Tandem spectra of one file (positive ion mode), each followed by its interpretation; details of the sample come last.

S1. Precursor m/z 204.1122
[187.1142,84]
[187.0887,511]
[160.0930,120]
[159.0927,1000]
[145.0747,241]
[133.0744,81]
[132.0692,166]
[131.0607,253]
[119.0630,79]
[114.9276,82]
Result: Ion C11H14N3O+, likely [M+H]+ of C11H13N3O; structure open. Estimated probability 0.96. tR 0.8 min.
Peak assignments: 131.0607 C8H7N2+ | 145.0747 C9H9N2+ | 159.0927 C10H11N2+ | 187.0887 C11H11N2O+
Candidates for C11H13N3O [M+H]+, with the chance of each: 4-(1H-benzimidazol-2-yl)butanamide, NC(=O)CCCc1nc2ccccc2[nH]1: 0.45 | other: 0.55

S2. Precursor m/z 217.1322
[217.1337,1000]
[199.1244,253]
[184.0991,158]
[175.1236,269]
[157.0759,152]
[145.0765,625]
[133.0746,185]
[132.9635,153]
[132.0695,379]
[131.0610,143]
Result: Ion C13H17N2O+, likely [M+H]+ of C13H16N2O; structure open. Estimated probability 0.75. tR 2.6 min.
Peak assignments: 131.0610 C8H7N2+ | 145.0765 C9H9N2+ | 157.0759 C10H9N2+ | 175.1236 C11H15N2+ | 199.1244 C13H15N2+ | 217.1337 precursor

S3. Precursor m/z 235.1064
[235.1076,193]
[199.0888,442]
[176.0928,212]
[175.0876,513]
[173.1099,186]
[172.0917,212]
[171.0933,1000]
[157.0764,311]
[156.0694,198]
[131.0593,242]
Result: Ion formula probably C12H15N2O3+. Estimated probability 0.88. tR 1.0 min.
Peak assignments: 131.0593 C8H7N2+ | 157.0764 C10H9N2+ | 171.0933 C11H11N2+ | 175.0876 C10H11N2O+ | 199.0888 C12H11N2O+

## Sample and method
MS platform: impact
Study design: Marine sea surface water and sea spray aerosol samples were collected over a period of weeks in a mesocosm-type study (CAICE). Surface water was extracted on C18 or carbon (CARB) solid-phase filters and compared with aerosol samples by LC-MS.
Preparation in this study: Sea surface water extracted on C18 or carbon solid phase; aerosol collected as sea spray; injections of 5-20 uL; reversed-phase LC on Bruker maXis Impact QTOF.
Sample metadata: material: sea surface water; method: injection 20 uL; extract: C18 solid-phase filter
Project: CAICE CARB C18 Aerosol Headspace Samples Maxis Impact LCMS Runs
Keywords: CAICE
